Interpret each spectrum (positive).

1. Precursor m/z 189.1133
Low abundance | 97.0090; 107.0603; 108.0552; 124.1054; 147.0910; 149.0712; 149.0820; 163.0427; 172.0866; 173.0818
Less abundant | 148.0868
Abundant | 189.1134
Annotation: The ion is C10H13N4+. May be an in-source fragment. Eluted at 5.8 min.
Peak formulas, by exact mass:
  107.0603 C6H7N2+ (C4H6N2 lost)
  108.0552 C5H6N3+ (C5H7N lost)
  147.0910 C9H11N2+ (CH2N2 lost)
  148.0868 C8H10N3+ (C2H3N lost)
  149.0820 C7H9N4+ (C3H4 lost)
  172.0866 C10H10N3+ (NH3 lost)
  173.0818 C9H9N4+ (CH4 lost)
  189.1134 C10H13N4+ precursor

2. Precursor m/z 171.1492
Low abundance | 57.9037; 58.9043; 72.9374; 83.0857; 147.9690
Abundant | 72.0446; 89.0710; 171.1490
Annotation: Ion C9H19N2O+, likely [M+H]+ of C9H18N2O; structure open. Eluted at 4.7 min.
Candidates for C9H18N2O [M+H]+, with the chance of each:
  3-Cyclohexyl-1,1-dimethylurea, CN(C)C(=O)NC1CCCCC1: 29%
  something else: 71%
Peak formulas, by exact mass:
  72.0446 C3H6NO+ (C6H13N lost)
  83.0857 C6H11+ (C3H8N2O lost)
  89.0710 C3H9N2O+ (C6H10 lost)
  171.1490 C9H19N2O+ precursor

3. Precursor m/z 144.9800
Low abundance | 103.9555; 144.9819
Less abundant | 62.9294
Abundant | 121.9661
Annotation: No annotation. Eluted at 12.4 min.

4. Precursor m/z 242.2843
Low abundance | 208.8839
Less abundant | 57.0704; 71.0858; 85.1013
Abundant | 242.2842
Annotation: The ion is C16H36N+. Likely class: Organonitrogen compounds. Eluted at 10.6 min.
Peak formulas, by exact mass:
  57.0704 C4H9+
  71.0858 C5H11+
  85.1013 C6H13+
  242.2842 C16H36N+ precursor

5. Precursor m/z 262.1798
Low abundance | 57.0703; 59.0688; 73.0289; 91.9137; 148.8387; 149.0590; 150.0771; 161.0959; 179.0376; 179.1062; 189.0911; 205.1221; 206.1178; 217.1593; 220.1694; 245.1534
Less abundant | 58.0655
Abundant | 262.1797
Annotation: The ion is C16H24NO2+. Eluted at 5.8 min.
Peak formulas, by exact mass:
  57.0703 C4H9+
  58.0655 C3H8N+
  161.0959 C11H13O+
  179.1062 C11H15O2+ (C5H9N lost)
  189.0911 C12H13O2+ (C4H11N lost)
  245.1534 C16H21O2+ (NH3 lost)
  262.1797 C16H24NO2+ precursor

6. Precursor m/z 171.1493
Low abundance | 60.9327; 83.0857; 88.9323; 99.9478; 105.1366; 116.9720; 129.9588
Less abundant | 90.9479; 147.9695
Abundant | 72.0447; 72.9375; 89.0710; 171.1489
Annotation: Ion C9H19N2O+, likely [M+H]+ of C9H18N2O; structure open. Eluted at 11.6 min.
Candidates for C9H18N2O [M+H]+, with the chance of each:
  3-Cyclohexyl-1,1-dimethylurea, CN(C)C(=O)NC1CCCCC1: 29%
  something else: 71%
Peak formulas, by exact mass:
  72.0447 C3H6NO+ (C6H13N lost)
  83.0857 C6H11+ (C3H8N2O lost)
  89.0710 C3H9N2O+ (C6H10 lost)
  171.1489 C9H19N2O+ precursor

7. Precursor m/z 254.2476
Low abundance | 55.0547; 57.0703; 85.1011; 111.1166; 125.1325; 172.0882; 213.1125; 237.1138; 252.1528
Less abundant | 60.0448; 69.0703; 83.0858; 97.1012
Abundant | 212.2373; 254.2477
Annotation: The ion is C16H32NO+. Eluted at 13.8 min.
Peak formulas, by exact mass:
  55.0547 C4H7+
  57.0703 C4H9+
  60.0448 C2H6NO+
  69.0703 C5H9+
  83.0858 C6H11+
  85.1011 C6H13+
  97.1012 C7H13+
  111.1166 C8H15+
  125.1325 C9H17+
  212.2373 C14H30N+ (C2H2O lost)
  254.2477 C16H32NO+ precursor

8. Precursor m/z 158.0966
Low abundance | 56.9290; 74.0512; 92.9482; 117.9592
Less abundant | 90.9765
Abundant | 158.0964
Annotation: No confident match or formula. Eluted at 11.7 min.

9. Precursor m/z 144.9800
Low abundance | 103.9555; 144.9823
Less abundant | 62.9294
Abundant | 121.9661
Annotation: No confident match or formula. Eluted at 11.9 min.

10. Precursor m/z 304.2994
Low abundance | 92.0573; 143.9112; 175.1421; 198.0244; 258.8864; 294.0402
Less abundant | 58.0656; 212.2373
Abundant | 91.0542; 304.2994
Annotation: [M]+ of C21H38N: Benzododecinium, CCCCCCCCCCCC[N+](C)(C)Cc1ccccc1, or an isomer much like it. Likely class: Benzene and substituted derivatives. Eluted at 10.5 min.
Candidates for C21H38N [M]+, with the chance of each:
  Benzododecinium, CCCCCCCCCCCC[N+](C)(C)Cc1ccccc1: 48%
  something else: 52%
Peak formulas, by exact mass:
  58.0656 C3H8N+
  91.0542 C7H7+
  212.2373 C14H30N+ (C7H8 lost)
  304.2994 C21H38N+ precursor

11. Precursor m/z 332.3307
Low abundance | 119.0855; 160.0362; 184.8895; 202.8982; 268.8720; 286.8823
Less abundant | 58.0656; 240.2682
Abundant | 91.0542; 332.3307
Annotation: [M]+ of C23H42N: Benzyl-dimethyl-tetradecylammonium, CCCCCCCCCCCCCC[N+](C)(C)Cc1ccccc1, or an isomer much like it. Likely class: Benzene and substituted derivatives. Eluted at 5.9 min.
Candidates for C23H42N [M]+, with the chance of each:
  Benzyl-dimethyl-tetradecylammonium, CCCCCCCCCCCCCC[N+](C)(C)Cc1ccccc1: 47%
  something else: 53%
Peak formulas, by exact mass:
  58.0656 C3H8N+
  91.0542 C7H7+
  119.0855 C9H11+
  240.2682 C16H34N+ (C7H8 lost)
  332.3307 C23H42N+ precursor

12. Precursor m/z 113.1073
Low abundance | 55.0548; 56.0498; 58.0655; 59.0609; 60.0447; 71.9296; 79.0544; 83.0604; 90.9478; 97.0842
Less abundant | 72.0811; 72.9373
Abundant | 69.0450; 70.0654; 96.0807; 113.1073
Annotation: Ion C6H13N2+, likely [M+H]+ of C6H12N2; structure open. Eluted at 13.8 min.
Peak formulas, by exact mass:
  55.0548 C4H7+ (C2H6N2 lost)
  58.0655 C3H8N+ (C3H5N lost)
  59.0609 C2H7N2+ (C4H6 lost)
  69.0450 C3H5N2+ (C3H8 lost)
  70.0654 C4H8N+ (C2H5N lost)
  72.0811 C4H10N+ (C2H3N lost)
  83.0604 C4H7N2+ (C2H6 lost)
  96.0807 C6H10N+ (NH3 lost)
  113.1073 C6H13N2+ precursor

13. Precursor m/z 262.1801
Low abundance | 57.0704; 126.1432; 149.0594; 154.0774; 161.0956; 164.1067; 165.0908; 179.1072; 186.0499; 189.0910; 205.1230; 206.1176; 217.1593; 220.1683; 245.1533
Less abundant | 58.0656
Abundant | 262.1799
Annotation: The ion is C16H24NO2+. Eluted at 13.8 min.
Peak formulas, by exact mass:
  57.0704 C4H9+
  58.0656 C3H8N+
  149.0594 C9H9O2+
  189.0910 C12H13O2+ (C4H11N lost)
  206.1176 C12H16NO2+ (C4H8 lost)
  245.1533 C16H21O2+ (NH3 lost)
  262.1799 C16H24NO2+ precursor

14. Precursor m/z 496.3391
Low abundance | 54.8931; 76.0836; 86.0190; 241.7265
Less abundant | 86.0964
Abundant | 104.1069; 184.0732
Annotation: LPC 16:0, C24H50NO7P, [M+H]+; lysophosphatidylcholine by its class-specific fragments. Eluted at 10.5 min.
Peak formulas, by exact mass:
  86.0964 C5H12N+
  104.1069 C5H14NO+
  184.0732 C5H15NO4P+

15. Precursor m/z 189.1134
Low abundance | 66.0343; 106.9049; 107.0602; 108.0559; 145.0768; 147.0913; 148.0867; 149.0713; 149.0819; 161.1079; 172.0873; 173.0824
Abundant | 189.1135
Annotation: The ion is C10H13N4+. Eluted at 13.8 min.
Peak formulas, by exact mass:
  66.0343 C4H4N+
  107.0602 C6H7N2+ (C4H6N2 lost)
  108.0559 C5H6N3+ (C5H7N lost)
  145.0768 C9H9N2+ (CH4N2 lost)
  147.0913 C9H11N2+ (CH2N2 lost)
  148.0867 C8H10N3+ (C2H3N lost)
  149.0819 C7H9N4+ (C3H4 lost)
  172.0873 C10H10N3+ (NH3 lost)
  173.0824 C9H9N4+ (CH4 lost)
  189.1135 C10H13N4+ precursor

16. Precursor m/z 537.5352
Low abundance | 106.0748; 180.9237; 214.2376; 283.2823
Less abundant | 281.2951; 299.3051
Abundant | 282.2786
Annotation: Ion C34H69N2O2+, likely [M+H]+ of C34H68N2O2; structure open. Likely class: Fatty Acyls. Eluted at 5.4 min.
Candidates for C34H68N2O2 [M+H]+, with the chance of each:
  N-[2-(hexadecanoylamino)ethyl]hexadecanamide, CCCCCCCCCCCCCCCC(=O)NCCNC(=O)CCCCCCCCCCCCCCC: 51%
  something else: 49%
Peak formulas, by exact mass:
  281.2951 C18H37N2+
  282.2786 C18H36NO+
  299.3051 C18H39N2O+

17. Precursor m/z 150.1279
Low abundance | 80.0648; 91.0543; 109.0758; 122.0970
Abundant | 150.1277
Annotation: The ion is C10H16N+. Eluted at 13.2 min.
Peak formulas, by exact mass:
  91.0543 C7H7+ (C3H9N lost)
  122.0970 C8H12N+ (C2H4 lost)
  150.1277 C10H16N+ precursor

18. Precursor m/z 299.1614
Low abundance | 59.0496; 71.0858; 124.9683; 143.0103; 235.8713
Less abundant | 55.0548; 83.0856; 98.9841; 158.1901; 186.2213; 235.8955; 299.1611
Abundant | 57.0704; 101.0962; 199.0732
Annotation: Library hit: Bis(2-butoxyethyl) hydrogen phosphate; C12H27O6P; [M+H]+; CCCCOCCOP(=O)(O)OCCOCCCC. Eluted at 10.6 min.
Peak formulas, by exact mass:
  55.0548 C4H7+
  57.0704 C4H9+ from *CCCC
  59.0496 C3H7O+
  83.0856 C6H11+
  98.9841 H4O4P+
  101.0962 C6H13O+ from *CCOCCCC
  143.0103 C2H8O5P+
  199.0732 C6H16O5P+ from *OP(=O)(O)OCCOCCCC
  299.1611 C12H28O6P+ precursor

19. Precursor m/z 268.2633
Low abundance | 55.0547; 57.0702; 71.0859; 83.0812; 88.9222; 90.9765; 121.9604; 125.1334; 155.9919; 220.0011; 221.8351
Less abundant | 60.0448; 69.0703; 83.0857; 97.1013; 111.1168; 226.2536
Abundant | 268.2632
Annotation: The ion is C17H34NO+. Eluted at 13.9 min.
Peak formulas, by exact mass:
  55.0547 C4H7+
  57.0702 C4H9+
  60.0448 C2H6NO+
  69.0703 C5H9+
  71.0859 C5H11+
  83.0857 C6H11+
  97.1013 C7H13+
  111.1168 C8H15+
  125.1334 C9H17+
  226.2536 C15H32N+ (C2H2O lost)
  268.2632 C17H34NO+ precursor

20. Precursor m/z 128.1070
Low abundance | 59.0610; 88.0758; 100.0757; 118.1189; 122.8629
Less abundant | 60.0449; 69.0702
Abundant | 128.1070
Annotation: The ion is C7H14NO+. Eluted at 4.8 min.
Candidates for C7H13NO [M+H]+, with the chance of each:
  N-cyclopentylacetamide, CC(=O)NC1CCCC1: 8%
  2,4,4-trimethyl-5,6-dihydro-1,3-oxazine, CC1=NC(C)(C)CCO1: 4%
  something else: 88%
Peak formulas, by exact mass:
  60.0449 C2H6NO+ (C5H8 lost)
  69.0702 C5H9+ (C2H5NO lost)
  88.0758 C4H10NO+ (C3H4 lost)
  100.0757 C5H10NO+ (C2H4 lost)
  128.1070 C7H14NO+ precursor

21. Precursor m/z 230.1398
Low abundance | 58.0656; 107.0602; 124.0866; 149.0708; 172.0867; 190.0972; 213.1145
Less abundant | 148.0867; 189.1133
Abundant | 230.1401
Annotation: The ion is C12H16N5+. Likely class: Diazines. Eluted at 5.8 min.
Peak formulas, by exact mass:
  58.0656 C3H8N+
  107.0602 C6H7N2+
  148.0867 C8H10N3+ (C4H6N2 lost)
  172.0867 C10H10N3+ (C2H6N2 lost)
  189.1133 C10H13N4+ (C2H3N lost)
  213.1145 C12H13N4+ (NH3 lost)
  230.1401 C12H16N5+ precursor

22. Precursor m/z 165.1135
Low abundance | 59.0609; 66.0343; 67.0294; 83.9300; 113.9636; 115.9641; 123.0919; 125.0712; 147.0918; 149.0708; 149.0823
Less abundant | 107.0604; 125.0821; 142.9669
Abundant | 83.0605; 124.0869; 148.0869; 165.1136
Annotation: The ion is C8H13N4+. Eluted at 13.8 min.
Peak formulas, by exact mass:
  59.0609 C2H7N2+
  66.0343 C4H4N+ (C4H9N3 lost)
  83.0605 C4H7N2+ (C4H6N2 lost)
  107.0604 C6H7N2+ (C2H6N2 lost)
  123.0919 C7H11N2+ (CH2N2 lost)
  124.0869 C6H10N3+ (C2H3N lost)
  125.0821 C5H9N4+ (C3H4 lost)
  148.0869 C8H10N3+ (NH3 lost)
  149.0823 C7H9N4+ (CH4 lost)
  165.1136 C8H13N4+ precursor

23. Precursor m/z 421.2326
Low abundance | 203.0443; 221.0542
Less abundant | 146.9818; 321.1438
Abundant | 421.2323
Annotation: Ion C18H39NaO7P+, likely [M+Na]+ of C18H39O7P; structure open. Likely class: Organic phosphoric acids and derivatives. Eluted at 10.6 min.
Candidates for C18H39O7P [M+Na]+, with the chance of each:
  Tri(butoxyethyl)phosphate, CCCCOCCOP(=O)(OCCOCCCC)OCCOCCCC: 10%
  something else: 90%
Peak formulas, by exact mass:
  146.9818 C2H5NaO4P+
  203.0443 C6H13NaO4P+
  221.0542 C6H15NaO5P+
  321.1438 C12H27NaO6P+
  421.2323 C18H39NaO7P+ precursor

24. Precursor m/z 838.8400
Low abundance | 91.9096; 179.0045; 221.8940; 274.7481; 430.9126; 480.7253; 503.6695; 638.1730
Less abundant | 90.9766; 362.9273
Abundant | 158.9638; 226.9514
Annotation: No annotation. Eluted at 5.8 min.

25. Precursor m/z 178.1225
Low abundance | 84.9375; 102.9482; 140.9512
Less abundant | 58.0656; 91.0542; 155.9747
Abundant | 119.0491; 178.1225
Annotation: The ion is C11H16NO+. Eluted at 9.8 min.
Candidates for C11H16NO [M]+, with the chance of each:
  (3-formylphenyl)methyl-trimethylazanium, C[N+](C)(C)Cc1cccc(C=O)c1: 18%
  (2-formylphenyl)methyl-trimethylazanium, C[N+](C)(C)Cc1ccccc1C=O: 18%
  trimethyl(phenacyl)azanium, C[N+](C)(C)CC(=O)c1ccccc1: 16%
  (4-formylphenyl)methyl-trimethylazanium, C[N+](C)(C)Cc1ccc(C=O)cc1: 4%
  something else: 44%
Peak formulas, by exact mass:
  58.0656 C3H8N+
  91.0542 C7H7+ (C4H9NO lost)
  119.0491 C8H7O+ (C3H9N lost)
  178.1225 C11H16NO+ precursor

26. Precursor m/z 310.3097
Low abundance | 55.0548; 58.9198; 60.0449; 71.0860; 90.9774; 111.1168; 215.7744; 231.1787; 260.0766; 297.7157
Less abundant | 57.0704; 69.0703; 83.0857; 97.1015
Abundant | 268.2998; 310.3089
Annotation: The ion is C20H40NO+. Eluted at 5.9 min.
Candidates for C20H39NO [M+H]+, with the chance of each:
  N-[(Z)-octadec-9-enyl]acetamide, CCCCCCCCC=CCCCCCCCCNC(C)=O: 30%
  something else: 70%
Peak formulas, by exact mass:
  55.0548 C4H7+
  57.0704 C4H9+
  60.0449 C2H6NO+
  69.0703 C5H9+
  71.0860 C5H11+
  83.0857 C6H11+
  97.1015 C7H13+
  111.1168 C8H15+
  268.2998 C18H38N+ (C2H2O lost)
  310.3089 C20H40NO+ precursor

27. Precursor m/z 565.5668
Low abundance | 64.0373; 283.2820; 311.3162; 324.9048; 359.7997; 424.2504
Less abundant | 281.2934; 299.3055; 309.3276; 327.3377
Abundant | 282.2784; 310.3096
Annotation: Ion C36H73N2O2+, likely [M+H]+ of C36H72N2O2; structure open. Likely class: Fatty Acyls. Eluted at 4.0 min.
Candidates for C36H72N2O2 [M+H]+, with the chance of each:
  N-[2-(hexadecanoylamino)ethyl]octadecanamide, CCCCCCCCCCCCCCCCCC(=O)NCCNC(=O)CCCCCCCCCCCCCCC: 55%
  something else: 45%
Peak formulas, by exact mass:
  282.2784 C18H36NO+
  299.3055 C18H39N2O+
  309.3276 C20H41N2+
  310.3096 C20H40NO+
  327.3377 C20H43N2O+

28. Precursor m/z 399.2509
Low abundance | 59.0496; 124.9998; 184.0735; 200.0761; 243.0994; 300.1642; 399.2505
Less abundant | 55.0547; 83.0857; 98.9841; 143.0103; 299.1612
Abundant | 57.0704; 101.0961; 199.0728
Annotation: [M+H]+ of C18H39O7P: Tri(butoxyethyl)phosphate, CCCCOCCOP(=O)(OCCOCCCC)OCCOCCCC, or an isomer much like it. Likely class: Organic phosphoric acids and derivatives. Eluted at 10.6 min.
Candidates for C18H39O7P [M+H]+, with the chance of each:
  Tri(butoxyethyl)phosphate, CCCCOCCOP(=O)(OCCOCCCC)OCCOCCCC: 48%
  something else: 52%
Peak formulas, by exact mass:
  55.0547 C4H7+
  57.0704 C4H9+
  59.0496 C3H7O+
  83.0857 C6H11+
  98.9841 H4O4P+
  101.0961 C6H13O+
  124.9998 C2H6O4P+
  143.0103 C2H8O5P+
  199.0728 C6H16O5P+
  299.1612 C12H28O6P+
  399.2505 C18H40O7P+ precursor

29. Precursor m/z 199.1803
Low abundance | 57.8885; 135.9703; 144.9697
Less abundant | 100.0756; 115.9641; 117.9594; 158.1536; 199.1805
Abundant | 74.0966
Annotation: Ion C11H23N2O+, likely [M+H]+ of C11H22N2O; structure open. Likely class: Organic carbonic acids and derivatives. Eluted at 11.2 min.
Candidates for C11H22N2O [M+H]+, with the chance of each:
  3-cyclohexyl-1,1-diethylurea, CCN(CC)C(=O)NC1CCCCC1: 18%
  something else: 82%
Peak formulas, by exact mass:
  74.0966 C4H12N+
  100.0756 C5H10NO+ (C6H13N lost)
  158.1536 C9H20NO+ (C2H3N lost)
  199.1805 C11H23N2O+ precursor

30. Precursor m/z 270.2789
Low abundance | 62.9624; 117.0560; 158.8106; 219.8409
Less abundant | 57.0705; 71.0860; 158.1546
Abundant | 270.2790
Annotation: Ion C17H36NO+, likely [M+H]+ of C17H35NO; structure open. Eluted at 10.8 min.
Candidates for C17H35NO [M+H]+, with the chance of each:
  N,N-bis(2-ethylhexyl)formamide, CCCCC(CC)CN(C=O)CC(CC)CCCC: 18%
  N,N-dioctylformamide, CCCCCCCCN(C=O)CCCCCCCC: 6%
  N-octylnonanamide, CCCCCCCCNC(=O)CCCCCCCC: 4%
  something else: 72%
Peak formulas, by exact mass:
  57.0705 C4H9+
  71.0860 C5H11+
  158.1546 C9H20NO+
  270.2790 C17H36NO+ precursor

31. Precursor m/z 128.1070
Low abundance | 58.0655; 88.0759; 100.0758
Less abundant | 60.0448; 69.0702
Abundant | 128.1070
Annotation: The ion is C7H14NO+. Eluted at 5.3 min.
Candidates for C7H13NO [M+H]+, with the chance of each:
  N-cyclopentylacetamide, CC(=O)NC1CCCC1: 9%
  2,4,4-trimethyl-5,6-dihydro-1,3-oxazine, CC1=NC(C)(C)CCO1: 4%
  something else: 87%
Peak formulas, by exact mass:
  58.0655 C3H8N+ (C4H6O lost)
  60.0448 C2H6NO+ (C5H8 lost)
  69.0702 C5H9+ (C2H5NO lost)
  88.0759 C4H10NO+ (C3H4 lost)
  100.0758 C5H10NO+ (C2H4 lost)
  128.1070 C7H14NO+ precursor

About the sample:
Mass spectrometer: Q Exactive
Study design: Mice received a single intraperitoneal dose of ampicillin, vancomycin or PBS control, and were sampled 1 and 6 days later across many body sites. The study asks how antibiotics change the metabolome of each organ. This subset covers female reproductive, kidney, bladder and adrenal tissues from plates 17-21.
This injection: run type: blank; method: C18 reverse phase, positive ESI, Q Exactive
Study: ABX 3D Mouse Plates 17-21
Repository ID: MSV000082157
